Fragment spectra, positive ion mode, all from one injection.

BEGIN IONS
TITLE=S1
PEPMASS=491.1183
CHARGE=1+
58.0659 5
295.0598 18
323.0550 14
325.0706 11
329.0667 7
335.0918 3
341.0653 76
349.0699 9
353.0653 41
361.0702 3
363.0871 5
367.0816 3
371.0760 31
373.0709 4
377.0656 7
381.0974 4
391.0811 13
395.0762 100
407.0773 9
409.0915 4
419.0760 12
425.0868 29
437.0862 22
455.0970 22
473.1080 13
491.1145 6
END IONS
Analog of Swertiajaponin (COc1cc2oc(-c3ccc(O)c(O)c3)cc(=O)c2c(O)c1C1OC(CO)C(O)C(O)C1O); mass difference +27.9949, +CO. Likely C23H22O12, observed as [M+H]+. The formula is firmer than the structure. Retention time: 4.6 min.
Fragment ions: 323.0550 C18H11O6+ | 325.0706 C18H13O6+ | 329.0667 C17H13O7+ | 335.0918 C20H15O5+ | 341.0653 C18H13O7+ | 353.0653 C19H13O7+ | 363.0871 C21H15O6+ | 367.0816 C20H15O7+ | 371.0760 C19H15O8+ | 381.0974 C21H17O7+ | 391.0811 C22H15O7+ | 395.0762 C21H15O8+ (loss of C2H8O4) | 407.0773 C22H15O8+ (loss of CH8O4) | 409.0915 C22H17O8+ (loss of CH6O4) | 419.0760 C23H15O8+ (loss of H8O4) | 425.0868 C22H17O9+ (loss of CH6O3) | 437.0862 C23H17O9+ (loss of 3 H2O) | 455.0970 C23H19O10+ (loss of 2 H2O) | 473.1080 C23H21O11+ (loss of H2O) | 491.1145 C23H23O12+ (precursor)

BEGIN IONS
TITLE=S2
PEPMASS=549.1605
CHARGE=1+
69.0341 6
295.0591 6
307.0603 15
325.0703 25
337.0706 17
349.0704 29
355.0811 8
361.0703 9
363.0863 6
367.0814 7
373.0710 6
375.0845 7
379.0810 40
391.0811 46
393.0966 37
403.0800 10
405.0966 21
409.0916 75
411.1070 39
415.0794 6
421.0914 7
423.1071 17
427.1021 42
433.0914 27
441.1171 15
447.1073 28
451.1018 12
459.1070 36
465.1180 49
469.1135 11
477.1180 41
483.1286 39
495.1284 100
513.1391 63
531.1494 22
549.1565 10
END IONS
Ion C26H29O13+, likely [M+H]+ of C26H28O13; structure open. Class: Flavonoids. Retention time: 4.6 min.
Fragment ions: 69.0341 C4H5O+ | 307.0603 C18H11O5+ | 325.0703 C18H13O6+ | 337.0706 C19H13O6+ | 355.0811 C19H15O7+ | 367.0814 C20H15O7+ | 405.0966 C23H17O7+ | 411.1070 C22H19O8+ | 421.0914 C23H17O8+ | 423.1071 C23H19O8+ | 427.1021 C22H19O9+ | 433.0914 C24H17O8+ | 441.1171 C23H21O9+ | 447.1073 C25H19O8+ | 451.1018 C24H19O9+ (loss of C2H10O4) | 459.1070 C26H19O8+ (loss of H10O5) | 465.1180 C25H21O9+ (loss of CH8O4) | 469.1135 C24H21O10+ (loss of C2H8O3) | 477.1180 C26H21O9+ (loss of H8O4) | 483.1286 C25H23O10+ (loss of CH6O3) | 495.1284 C26H23O10+ (loss of 3 H2O) | 513.1391 C26H25O11+ (loss of 2 H2O) | 531.1494 C26H27O12+ (loss of H2O) | 549.1565 C26H29O13+ (precursor)

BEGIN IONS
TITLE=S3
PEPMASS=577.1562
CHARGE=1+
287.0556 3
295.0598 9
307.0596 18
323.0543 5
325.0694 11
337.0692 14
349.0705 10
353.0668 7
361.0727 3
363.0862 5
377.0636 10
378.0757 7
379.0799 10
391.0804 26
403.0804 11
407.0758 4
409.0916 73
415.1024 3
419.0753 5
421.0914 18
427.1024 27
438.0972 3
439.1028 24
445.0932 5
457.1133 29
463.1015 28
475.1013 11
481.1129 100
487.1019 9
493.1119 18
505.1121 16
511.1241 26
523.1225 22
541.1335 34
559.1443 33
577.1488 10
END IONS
The ion is C27H29O14+. Retention time: 4.7 min.
Chance of each structure for C27H30O15 [M+H-H2O]+: Vicenin 2, O=c1cc(-c2ccc(O)cc2)oc2c(C3OC(CO)C(O)C(O)C3O)c(O)c(C3OC(CO)C(O)C(O)C3O)c(O)c12, p=0.20 | O=c1c(-c2ccc(O)cc2)coc2c(C3OC(CO)C(O)C(O)C3O)c(O)c(C3OC(CO)C(O)C(O)C3O)c(O)c12, p=0.06 | not listed, p=0.74
Fragment ions: 295.0598 C17H11O5+ | 307.0596 C18H11O5+ | 323.0543 C18H11O6+ | 349.0705 C20H13O6+ | 353.0668 C19H13O7+ | 363.0862 C21H15O6+ | 409.0916 C22H17O8+ | 427.1024 C22H19O9+ | 439.1028 C23H19O9+ | 445.0932 C25H17O8+ | 457.1133 C23H21O10+ | 463.1015 C25H19O9+ | 475.1013 C26H19O9+ | 481.1129 C25H21O10+ (loss of C2H8O4) | 487.1019 C27H19O9+ (loss of H10O5) | 493.1119 C26H21O10+ (loss of CH8O4) | 505.1121 C27H21O10+ (loss of H8O4) | 511.1241 C26H23O11+ (loss of CH6O3) | 523.1225 C27H23O11+ (loss of 3 H2O) | 541.1335 C27H25O12+ (loss of 2 H2O) | 559.1443 C27H27O13+ (loss of H2O)

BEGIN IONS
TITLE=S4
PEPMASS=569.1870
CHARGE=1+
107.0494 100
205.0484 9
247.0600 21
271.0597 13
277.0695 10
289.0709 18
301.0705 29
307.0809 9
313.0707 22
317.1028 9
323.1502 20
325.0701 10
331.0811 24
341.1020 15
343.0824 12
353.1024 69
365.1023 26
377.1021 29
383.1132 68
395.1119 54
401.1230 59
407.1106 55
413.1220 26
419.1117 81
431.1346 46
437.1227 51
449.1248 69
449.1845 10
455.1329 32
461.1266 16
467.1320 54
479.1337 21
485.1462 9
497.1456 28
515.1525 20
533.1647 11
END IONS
Ion C26H33O14+, likely [M+H]+ of C26H32O14; structure open. Retention time: 4.7 min.
Fragment ions: 107.0494 C7H7O+ | 247.0600 C13H11O5+ | 271.0597 C15H11O5+ | 289.0709 C15H13O6+ | 301.0705 C16H13O6+ | 307.0809 C15H15O7+ | 313.0707 C17H13O6+ | 317.1028 C17H17O6+ | 323.1502 C17H23O6+ | 331.0811 C17H15O7+ | 341.1020 C19H17O6+ | 343.0824 C18H15O7+ | 401.1230 C21H21O8+ | 419.1117 C24H19O7+ | 431.1346 C22H23O9+ | 437.1227 C24H21O8+ | 449.1248 C25H21O8+ | 455.1329 C24H23O9+ | 479.1337 C26H23O9+ (loss of H10O5) | 485.1462 C25H25O10+ (loss of CH8O4) | 497.1456 C26H25O10+ (loss of H8O4) | 533.1647 C26H29O12+ (loss of 2 H2O)

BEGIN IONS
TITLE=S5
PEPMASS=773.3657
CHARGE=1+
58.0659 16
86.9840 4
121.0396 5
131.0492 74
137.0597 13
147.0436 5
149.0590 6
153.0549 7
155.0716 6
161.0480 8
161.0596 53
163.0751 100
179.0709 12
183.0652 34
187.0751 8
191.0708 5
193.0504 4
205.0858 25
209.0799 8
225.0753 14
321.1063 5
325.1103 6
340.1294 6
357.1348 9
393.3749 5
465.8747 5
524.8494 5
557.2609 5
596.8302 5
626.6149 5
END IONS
No confident match or formula. Retention time: 5.1 min.

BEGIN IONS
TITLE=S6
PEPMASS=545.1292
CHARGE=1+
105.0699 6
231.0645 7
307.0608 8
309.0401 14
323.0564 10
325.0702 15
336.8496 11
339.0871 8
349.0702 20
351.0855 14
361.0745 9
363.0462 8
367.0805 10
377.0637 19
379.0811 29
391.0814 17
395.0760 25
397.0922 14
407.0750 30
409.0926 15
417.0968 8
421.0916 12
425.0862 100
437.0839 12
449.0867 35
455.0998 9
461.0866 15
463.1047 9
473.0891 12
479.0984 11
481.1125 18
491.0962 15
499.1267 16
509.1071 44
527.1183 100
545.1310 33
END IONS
Ion formula probably C26H25O13+. Retention time: 4.7 min.
Fragment ions: 105.0699 C8H9+ | 231.0645 C13H11O4+ | 307.0608 C18H11O5+ | 309.0401 C17H9O6+ | 323.0564 C18H11O6+ | 325.0702 C18H13O6+ | 339.0871 C19H15O6+ | 349.0702 C20H13O6+ | 351.0855 C20H15O6+ | 367.0805 C20H15O7+ | 379.0811 C21H15O7+ | 391.0814 C22H15O7+ | 395.0760 C21H15O8+ | 397.0922 C21H17O8+ | 407.0750 C22H15O8+ | 409.0926 C22H17O8+ | 417.0968 C24H17O7+ | 421.0916 C23H17O8+ | 425.0862 C22H17O9+ | 449.0867 C24H17O9+ (loss of C2H8O4) | 461.0866 C25H17O9+ (loss of CH8O4) | 479.0984 C25H19O10+ (loss of CH6O3) | 481.1125 C25H21O10+ (loss of CH2O2 + H2O) | 491.0962 C26H19O10+ (loss of 3 H2O) | 509.1071 C26H21O11+ (loss of 2 H2O) | 527.1183 C26H23O12+ (loss of H2O) | 545.1310 C26H25O13+ (precursor)

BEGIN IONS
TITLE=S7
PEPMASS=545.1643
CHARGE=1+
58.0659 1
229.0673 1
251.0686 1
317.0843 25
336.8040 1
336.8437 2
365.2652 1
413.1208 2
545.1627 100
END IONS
Ion C25H30NaO12+, likely [M+Na]+ of C25H30O12; structure open. Class: Benzene and substituted derivatives. Retention time: 5.3 min.
Fragment ions: 251.0686 C14H12NaO3+ | 317.0843 C11H18NaO9+ | 413.1208 C20H22NaO8+ | 545.1627 C25H30NaO12+ (precursor)

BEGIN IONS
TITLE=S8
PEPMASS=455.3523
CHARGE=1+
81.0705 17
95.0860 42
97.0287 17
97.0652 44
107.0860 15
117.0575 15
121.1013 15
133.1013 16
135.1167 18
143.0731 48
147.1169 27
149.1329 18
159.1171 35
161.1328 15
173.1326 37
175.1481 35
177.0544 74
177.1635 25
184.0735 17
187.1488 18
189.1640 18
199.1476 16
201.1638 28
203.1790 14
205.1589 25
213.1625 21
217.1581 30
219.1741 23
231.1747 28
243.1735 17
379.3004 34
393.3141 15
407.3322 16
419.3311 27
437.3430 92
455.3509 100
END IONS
The ion is C30H47O3+. Retention time: 5.0 min.
Fragment ions: 81.0705 C6H9+ | 95.0860 C7H11+ | 97.0287 C5H5O2+ | 97.0652 C6H9O+ | 107.0860 C8H11+ | 121.1013 C9H13+ | 133.1013 C10H13+ | 135.1167 C10H15+ | 147.1169 C11H15+ | 149.1329 C11H17+ | 159.1171 C12H15+ | 161.1328 C12H17+ | 173.1326 C13H17+ | 175.1481 C13H19+ | 177.0544 C10H9O3+ | 177.1635 C13H21+ | 187.1488 C14H19+ | 189.1640 C14H21+ | 199.1476 C15H19+ | 201.1638 C15H21+ | 203.1790 C15H23+ | 205.1589 C14H21O+ | 217.1581 C15H21O+ | 219.1741 C15H23O+ | 231.1747 C16H23O+ | 379.3004 C27H39O+ (loss of C3H8O2) | 393.3141 C28H41O+ (loss of C2H6O2) | 407.3322 C29H43O+ (loss of CH4O2) | 419.3311 C30H43O+ (loss of 2 H2O) | 437.3430 C30H45O2+ (loss of H2O) | 455.3509 C30H47O3+ (precursor)

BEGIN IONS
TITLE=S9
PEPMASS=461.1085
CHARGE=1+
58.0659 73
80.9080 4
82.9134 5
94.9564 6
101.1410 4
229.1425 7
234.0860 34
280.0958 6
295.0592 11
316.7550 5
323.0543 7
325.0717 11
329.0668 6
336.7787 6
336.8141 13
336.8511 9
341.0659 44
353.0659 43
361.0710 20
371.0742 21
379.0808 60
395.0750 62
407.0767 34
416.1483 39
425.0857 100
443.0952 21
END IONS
Ion C22H21O11+, likely [M+H]+ of C22H20O11; structure open. Retention time: 5.0 min.
Fragment ions: 323.0543 C18H11O6+ | 325.0717 C18H13O6+ | 329.0668 C17H13O7+ | 341.0659 C18H13O7+ | 353.0659 C19H13O7+ | 361.0710 C21H13O6+ | 379.0808 C21H15O7+ (loss of CH6O4) | 395.0750 C21H15O8+ (loss of CH6O3) | 407.0767 C22H15O8+ (loss of 3 H2O) | 425.0857 C22H17O9+ (loss of 2 H2O)

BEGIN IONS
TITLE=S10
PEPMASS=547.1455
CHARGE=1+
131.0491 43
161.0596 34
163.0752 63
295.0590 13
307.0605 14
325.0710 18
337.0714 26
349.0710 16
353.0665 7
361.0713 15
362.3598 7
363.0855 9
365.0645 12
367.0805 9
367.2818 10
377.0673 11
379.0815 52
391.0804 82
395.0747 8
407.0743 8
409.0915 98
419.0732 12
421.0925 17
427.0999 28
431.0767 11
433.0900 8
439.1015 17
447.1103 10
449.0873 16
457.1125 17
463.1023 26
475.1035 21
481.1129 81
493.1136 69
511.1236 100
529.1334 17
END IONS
Ion C26H27O13+, likely [M+H]+ of C26H26O13; structure open. Class: Flavonoids. Retention time: 5.0 min.
Chance of each structure for C26H28O14 [M+H-H2O]+: Schaftoside, O=c1cc(-c2ccc(O)cc2)oc2c(C3OCC(O)C(O)C3O)c(O)c(C3OC(CO)C(O)C(O)C3O)c(O)c12, p=0.09 | Isoschaftoside, O=c1cc(-c2ccc(O)cc2)oc2c(C3OC(CO)C(O)C(O)C3O)c(O)c(C3OCC(O)C(O)C3O)c(O)c12, p=0.04 | not listed, p=0.87
Fragment ions: 131.0491 C9H7O+ | 161.0596 C10H9O2+ | 163.0752 C10H11O2+ | 307.0605 C18H11O5+ | 325.0710 C18H13O6+ | 337.0714 C19H13O6+ | 349.0710 C20H13O6+ | 353.0665 C19H13O7+ | 363.0855 C21H15O6+ | 365.0645 C20H13O7+ | 367.0805 C20H15O7+ | 379.0815 C21H15O7+ | 409.0915 C22H17O8+ | 421.0925 C23H17O8+ | 431.0767 C24H15O8+ | 439.1015 C23H19O9+ | 449.0873 C24H17O9+ (loss of C2H10O4) | 457.1125 C23H21O10+ (loss of C3H6O3) | 463.1023 C25H19O9+ (loss of CH8O4) | 475.1035 C26H19O9+ (loss of H8O4) | 481.1129 C25H21O10+ (loss of CH6O3) | 493.1136 C26H21O10+ (loss of 3 H2O) | 511.1236 C26H23O11+ (loss of 2 H2O) | 529.1334 C26H25O12+ (loss of H2O)

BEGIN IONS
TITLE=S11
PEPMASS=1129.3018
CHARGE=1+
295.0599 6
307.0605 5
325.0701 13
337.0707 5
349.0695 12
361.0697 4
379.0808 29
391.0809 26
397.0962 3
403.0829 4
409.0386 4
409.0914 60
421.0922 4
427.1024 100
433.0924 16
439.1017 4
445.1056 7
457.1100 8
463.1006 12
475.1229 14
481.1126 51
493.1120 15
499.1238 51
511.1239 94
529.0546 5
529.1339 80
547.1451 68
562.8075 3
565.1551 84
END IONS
The ion is C52H57O28+. Class: Flavonoids. Retention time: 4.1 min.
Fragment ions: 295.0599 C17H11O5+ | 307.0605 C18H11O5+ | 325.0701 C18H13O6+ | 337.0707 C19H13O6+ | 361.0697 C21H13O6+ | 379.0808 C21H15O7+ | 391.0809 C22H15O7+ | 409.0914 C22H17O8+ | 427.1024 C22H19O9+ | 433.0924 C24H17O8+ | 439.1017 C23H19O9+ | 445.1056 C11H25O18+ | 475.1229 C23H23O11+ | 481.1126 C25H21O10+ | 493.1120 C26H21O10+ | 499.1238 C25H23O11+ | 511.1239 C26H23O11+

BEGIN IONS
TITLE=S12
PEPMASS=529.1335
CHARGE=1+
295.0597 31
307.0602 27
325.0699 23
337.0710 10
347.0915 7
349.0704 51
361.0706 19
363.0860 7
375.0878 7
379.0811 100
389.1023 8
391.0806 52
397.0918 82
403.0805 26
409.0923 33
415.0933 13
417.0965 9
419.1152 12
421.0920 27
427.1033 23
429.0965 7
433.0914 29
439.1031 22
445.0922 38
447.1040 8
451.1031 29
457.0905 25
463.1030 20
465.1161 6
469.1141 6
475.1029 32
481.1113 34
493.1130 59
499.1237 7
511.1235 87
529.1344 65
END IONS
The ion is C26H25O12+. Class: Flavonoids. Retention time: 4.0 min.
Fragment ions: 295.0597 C17H11O5+ | 307.0602 C18H11O5+ | 325.0699 C18H13O6+ | 337.0710 C19H13O6+ | 347.0915 C21H15O5+ | 349.0704 C20H13O6+ | 361.0706 C21H13O6+ | 363.0860 C21H15O6+ | 375.0878 C22H15O6+ | 379.0811 C21H15O7+ | 389.1023 C23H17O6+ | 391.0806 C22H15O7+ | 397.0918 C21H17O8+ | 403.0805 C23H15O7+ | 409.0923 C22H17O8+ | 417.0965 C24H17O7+ | 421.0920 C23H17O8+ | 427.1033 C22H19O9+ | 429.0965 C25H17O7+ | 433.0914 C24H17O8+ (loss of C2H8O4) | 439.1031 C23H19O9+ (loss of C3H6O3) | 445.0922 C25H17O8+ (loss of CH8O4) | 451.1031 C24H19O9+ (loss of C2H6O3) | 457.0905 C26H17O8+ (loss of H8O4) | 463.1030 C25H19O9+ (loss of CH6O3) | 469.1141 C24H21O10+ (loss of C2H4O2) | 475.1029 C26H19O9+ (loss of 3 H2O) | 493.1130 C26H21O10+ (loss of 2 H2O) | 499.1237 C25H23O11+ (loss of CH2O) | 511.1235 C26H23O11+ (loss of H2O) | 529.1344 C26H25O12+ (precursor)

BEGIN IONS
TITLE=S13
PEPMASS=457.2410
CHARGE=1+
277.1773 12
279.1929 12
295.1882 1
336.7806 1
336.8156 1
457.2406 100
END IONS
Ion C21H38NaO9+, likely [M+Na]+ of C21H38O9; structure open. Retention time: 4.5 min.
Fragment ions: 277.1773 C15H26NaO3+ | 279.1929 C15H28NaO3+ | 295.1882 C15H28NaO4+ | 457.2406 C21H38NaO9+ (precursor)

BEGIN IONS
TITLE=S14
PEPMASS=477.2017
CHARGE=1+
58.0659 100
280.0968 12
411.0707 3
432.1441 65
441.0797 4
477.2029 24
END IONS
Ion C27H29N2O6+, likely [M+H]+ of C27H28N2O6; structure open. Retention time: 4.8 min.
Chance of each structure for C27H28N2O6 [M+H]+: Yuremamine, CN(C)CCc1c2n(c3ccccc13)C(c1cc(O)c(O)c(O)c1)C(O)C2c1ccc(O)cc1O, p=0.20 | CN(C)CCc1c(C2c3ccc(O)cc3OC(c3cc(O)c(O)c(O)c3)C2O)[nH]c2ccccc12, p=0.12 | CN(C)CCc1cn(-c2c(O)cc(O)c3c2OC(c2ccc(O)c(O)c2)C(O)C3)c2ccccc12 (in silico), p=0.03 | not listed, p=0.65
Fragment ions: 58.0659 C3H8N+ | 280.0968 C17H14NO3+ | 432.1441 C25H22NO6+ (loss of C2H7N) | 477.2029 C27H29N2O6+ (precursor)

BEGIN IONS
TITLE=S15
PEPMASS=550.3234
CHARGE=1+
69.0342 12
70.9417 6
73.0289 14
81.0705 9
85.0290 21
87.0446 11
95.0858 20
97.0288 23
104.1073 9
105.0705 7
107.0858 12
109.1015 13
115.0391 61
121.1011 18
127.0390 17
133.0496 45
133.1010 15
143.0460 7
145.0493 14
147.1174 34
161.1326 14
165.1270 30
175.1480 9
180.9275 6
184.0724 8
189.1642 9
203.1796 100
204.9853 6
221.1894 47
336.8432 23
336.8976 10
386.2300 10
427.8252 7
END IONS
The ion is C26H48NO11+. Retention time: 5.5 min.
Fragment ions: 69.0342 C4H5O+ | 73.0289 C3H5O2+ | 81.0705 C6H9+ | 85.0290 C4H5O2+ | 87.0446 C4H7O2+ | 95.0858 C7H11+ | 97.0288 C5H5O2+ | 105.0705 C8H9+ | 107.0858 C8H11+ | 109.1015 C8H13+ | 115.0391 C5H7O3+ | 121.1011 C9H13+ | 127.0390 C6H7O3+ | 133.0496 C5H9O4+ | 133.1010 C10H13+ | 145.0493 C6H9O4+ | 147.1174 C11H15+ | 161.1326 C12H17+ | 165.1270 C11H17O+ | 175.1480 C13H19+ | 189.1642 C14H21+ | 203.1796 C15H23+ | 221.1894 C15H25O+ | 386.2300 C20H34O7+•

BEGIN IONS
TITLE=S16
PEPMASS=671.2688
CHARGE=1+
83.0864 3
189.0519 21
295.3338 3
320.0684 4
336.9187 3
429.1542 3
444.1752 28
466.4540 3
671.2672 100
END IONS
Ion C33H44NaO13+, likely [M+Na]+ of C33H44O13; structure open. Retention time: 5.2 min.
Fragment ions: 83.0864 C6H11+ | 189.0519 C9H10NaO3+ | 320.0684 C19H12O5+• | 429.1542 C23H25O8+ | 444.1752 C22H29NaO8+• | 671.2672 C33H44NaO13+ (precursor)

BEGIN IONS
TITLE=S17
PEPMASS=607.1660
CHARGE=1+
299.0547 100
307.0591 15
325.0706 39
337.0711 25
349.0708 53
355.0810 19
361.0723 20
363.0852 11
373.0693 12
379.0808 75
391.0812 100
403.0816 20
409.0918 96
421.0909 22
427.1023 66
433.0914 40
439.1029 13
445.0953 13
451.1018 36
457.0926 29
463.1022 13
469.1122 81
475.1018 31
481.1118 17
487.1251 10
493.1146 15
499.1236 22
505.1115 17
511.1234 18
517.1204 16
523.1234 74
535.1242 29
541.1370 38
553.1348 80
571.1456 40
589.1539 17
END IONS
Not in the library, but it fragments like Isoschaftoside (O=c1cc(-c2ccc(O)cc2)oc2c(C3OC(CO)C(O)C(O)C3O)c(O)c(C3OCC(O)C(O)C3O)c(O)c12) offset by +42.0106 = +C2H2O. So [M+H]+ of C28H30O15. The scaffold is a hypothesis. Retention time: 4.7 min.
Fragment ions: 325.0706 C18H13O6+ | 337.0711 C19H13O6+ | 349.0708 C20H13O6+ | 355.0810 C19H15O7+ | 379.0808 C21H15O7+ | 409.0918 C22H17O8+ | 427.1023 C22H19O9+ | 439.1029 C23H19O9+ | 457.0926 C26H17O8+ | 463.1022 C25H19O9+ | 469.1122 C24H21O10+ | 475.1018 C26H19O9+ | 481.1118 C25H21O10+ | 493.1146 C26H21O10+ | 499.1236 C25H23O11+ | 505.1115 C27H21O10+ | 511.1234 C26H23O11+ (loss of C2H8O4) | 523.1234 C27H23O11+ (loss of CH8O4) | 535.1242 C28H23O11+ (loss of H8O4) | 553.1348 C28H25O12+ (loss of 3 H2O) | 571.1456 C28H27O13+ (loss of 2 H2O)

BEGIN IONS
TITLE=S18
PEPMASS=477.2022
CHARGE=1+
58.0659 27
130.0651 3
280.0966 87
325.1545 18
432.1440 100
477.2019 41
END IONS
Ion C27H29N2O6+, likely [M+H]+ of C27H28N2O6; structure open. Retention time: 4.4 min.
Chance of each structure for C27H28N2O6 [M+H]+: Yuremamine, CN(C)CCc1c2n(c3ccccc13)C(c1cc(O)c(O)c(O)c1)C(O)C2c1ccc(O)cc1O, p=0.20 | CN(C)CCc1c(C2c3ccc(O)cc3OC(c3cc(O)c(O)c(O)c3)C2O)[nH]c2ccccc12, p=0.12 | CN(C)CCc1cn(-c2c(O)cc(O)c3c2OC(c2ccc(O)c(O)c2)C(O)C3)c2ccccc12 (in silico), p=0.03 | not listed, p=0.65
Fragment ions: 58.0659 C3H8N+ | 280.0966 C17H14NO3+ | 325.1545 C19H21N2O3+ | 432.1440 C25H22NO6+ (loss of C2H7N) | 477.2019 C27H29N2O6+ (precursor)

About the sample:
Sample origin: Lespedeza hirta
MS platform: Orbitrap Fusion
Setting: botanical garden, adult live plants
Data set: UM Matthaei botanical garden & Herbarium
